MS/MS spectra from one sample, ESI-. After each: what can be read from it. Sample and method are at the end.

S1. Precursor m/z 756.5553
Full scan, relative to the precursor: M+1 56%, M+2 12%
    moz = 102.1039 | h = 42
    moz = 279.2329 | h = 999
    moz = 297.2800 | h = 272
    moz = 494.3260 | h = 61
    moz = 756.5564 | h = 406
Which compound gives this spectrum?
Ion C42H79NO8P-, likely [M-H]- of C42H80NO8P; structure open. Likely class: Glycerophospholipids. Confidence 0.99. Eluted at 16.8 min. Collision energy 21.5.
Assigned peaks: 279.2329 C18H31O2- | 297.2800 C19H37O2- | 494.3260 C24H49NO7P- | 756.5564 C42H79NO8P- (precursor)

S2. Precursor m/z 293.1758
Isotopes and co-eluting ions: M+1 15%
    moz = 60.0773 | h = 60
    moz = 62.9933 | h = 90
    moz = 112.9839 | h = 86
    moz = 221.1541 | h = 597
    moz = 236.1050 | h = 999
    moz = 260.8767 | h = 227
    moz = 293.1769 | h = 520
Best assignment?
Ion C17H25O4-, likely [M-H]- of C17H26O4; structure open. Confidence 0.98. Eluted at 16.9 min. Collision energy 21.5.
Assigned peaks: 221.1541 C14H21O2- (C3H4O2 lost) | 236.1050 C13H16O4-• | 293.1769 C17H25O4- (precursor)
Possible structures for C17H26O4 [M-H]- (probability): CC(C)(C)C1=CC(O)(CCC(=O)O)C=C(C(C)(C)C)C1=O (36%) | CCOC(=O)C1=CC(O)(C(C)(C)C)C(=O)C(C(C)(C)C)=C1 (4%) | (3,5-ditert-butyl-4-hydroxyphenyl) 3-hydroxypropanoate, CC(C)(C)c1cc(OC(=O)CCO)cc(C(C)(C)C)c1O (4%) | something else (56%)

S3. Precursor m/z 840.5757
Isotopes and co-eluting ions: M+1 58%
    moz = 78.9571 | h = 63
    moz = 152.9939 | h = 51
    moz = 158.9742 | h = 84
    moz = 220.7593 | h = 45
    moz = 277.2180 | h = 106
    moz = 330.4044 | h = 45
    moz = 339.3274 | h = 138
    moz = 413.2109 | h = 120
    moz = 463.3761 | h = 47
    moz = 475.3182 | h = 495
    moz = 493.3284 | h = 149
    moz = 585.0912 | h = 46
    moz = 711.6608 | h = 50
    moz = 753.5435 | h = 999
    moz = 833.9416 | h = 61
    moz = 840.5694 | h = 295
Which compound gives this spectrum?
Ion C46H83NO10P-, likely [M-H]- of C46H84NO10P; structure open. Likely class: Glycerophospholipids. Confidence 0.99. Eluted at 17.0 min. Collision energy 21.5.
Assigned peaks: 277.2180 C18H29O2- | 339.3274 C22H43O2- | 413.2109 C28H29O3- | 475.3182 C25H48O6P- | 493.3284 C25H50O7P- | 753.5435 C43H78O8P- (C3H5NO2 lost) | 840.5694 C46H83NO10P- (precursor)

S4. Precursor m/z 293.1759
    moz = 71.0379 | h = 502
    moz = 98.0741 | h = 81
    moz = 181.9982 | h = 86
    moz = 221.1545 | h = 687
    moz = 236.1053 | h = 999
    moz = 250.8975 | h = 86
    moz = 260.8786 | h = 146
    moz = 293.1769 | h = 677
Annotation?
Composition C17H25O4-; not identified further. Confidence 0.97. Eluted at 17.1 min. Collision energy 21.5.
Assigned peaks: 221.1545 C14H21O2- (C3H4O2 lost) | 236.1053 C13H16O4-• | 293.1769 C17H25O4- (precursor)

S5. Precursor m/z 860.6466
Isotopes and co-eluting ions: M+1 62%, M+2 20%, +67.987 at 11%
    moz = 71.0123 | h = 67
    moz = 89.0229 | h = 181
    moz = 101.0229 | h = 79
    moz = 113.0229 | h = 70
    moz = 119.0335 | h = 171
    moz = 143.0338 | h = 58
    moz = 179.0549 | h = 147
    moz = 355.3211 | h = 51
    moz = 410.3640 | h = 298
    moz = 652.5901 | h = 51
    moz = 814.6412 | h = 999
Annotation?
Composition C47H90NO12-; not identified further. Likely class: Sphingolipids. Confidence 0.99. Eluted at 17.1 min. Collision energy 21.5.
Assigned peaks: 179.0549 C6H11O6- | 355.3211 C22H43O3- | 410.3640 C25H48NO3- | 814.6412 C46H88NO10- (CH2O2 lost)

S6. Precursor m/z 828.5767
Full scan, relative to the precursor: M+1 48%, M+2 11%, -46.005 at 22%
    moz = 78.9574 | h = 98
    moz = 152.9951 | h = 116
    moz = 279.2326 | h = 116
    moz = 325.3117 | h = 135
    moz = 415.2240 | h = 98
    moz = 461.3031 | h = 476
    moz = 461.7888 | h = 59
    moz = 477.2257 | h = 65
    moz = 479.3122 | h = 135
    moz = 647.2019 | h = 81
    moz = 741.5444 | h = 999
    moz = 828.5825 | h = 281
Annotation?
Composition C45H83NO10P-; not identified further. Likely class: Glycerophospholipids. Confidence 0.99. Eluted at 17.3 min. Collision energy 21.5.
Assigned peaks: 152.9951 C3H6O5P- | 279.2326 C18H31O2- | 325.3117 C21H41O2- | 415.2240 C21H36O6P- | 461.3031 C24H46O6P- | 477.2257 C22H38O9P- | 741.5444 C42H78O8P- (C3H5NO2 lost) | 828.5825 C45H83NO10P- (precursor)

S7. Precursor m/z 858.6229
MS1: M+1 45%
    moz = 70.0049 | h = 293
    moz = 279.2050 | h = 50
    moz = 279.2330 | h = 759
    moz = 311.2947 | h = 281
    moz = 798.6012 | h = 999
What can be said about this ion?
Fragments are those of a phosphatidylcholine. Mass fits PC 18:2_20:0, C46H88NO8P, as [M+HCOO]-. Eluted at 17.3 min. Collision energy 21.5.
Assigned peaks: 279.2330 C18H31O2- | 311.2947 C20H39O2- | 798.6012 C45H85NO8P- (C2H4O2 lost)

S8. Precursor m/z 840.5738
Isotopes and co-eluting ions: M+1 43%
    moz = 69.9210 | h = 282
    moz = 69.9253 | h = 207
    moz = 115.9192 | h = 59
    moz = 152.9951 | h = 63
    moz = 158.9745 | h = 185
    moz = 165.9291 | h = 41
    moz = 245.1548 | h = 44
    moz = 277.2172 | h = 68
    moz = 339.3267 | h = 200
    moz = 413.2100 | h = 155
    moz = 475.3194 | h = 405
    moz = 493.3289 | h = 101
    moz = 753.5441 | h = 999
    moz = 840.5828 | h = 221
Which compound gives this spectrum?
Ion C46H83NO10P-, likely [M-H]- of C46H84NO10P; structure open. Likely class: Glycerophospholipids. Confidence 0.96. Eluted at 17.4 min. Collision energy 21.5.
Assigned peaks: 152.9951 C3H6O5P- | 245.1548 C16H21O2- | 277.2172 C18H29O2- | 339.3267 C22H43O2- | 413.2100 C21H34O6P- | 475.3194 C25H48O6P- | 493.3289 C25H50O7P- | 753.5441 C43H78O8P- (C3H5NO2 lost) | 840.5828 C46H83NO10P- (precursor)

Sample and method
Sample origin: Solanum lycopersicum
Acquired on: Thermo Q Exactive Plus Orbitrap
Study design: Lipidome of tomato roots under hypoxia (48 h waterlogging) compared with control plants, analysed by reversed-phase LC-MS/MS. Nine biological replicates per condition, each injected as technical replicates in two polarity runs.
Run details: extract: isopropanol/chloroform/methanol lipid extraction; material: roots; strain: Moneymaker; treatment: hypoxia (48 h waterlogging); method: C30 reversed phase, negative mode
Study: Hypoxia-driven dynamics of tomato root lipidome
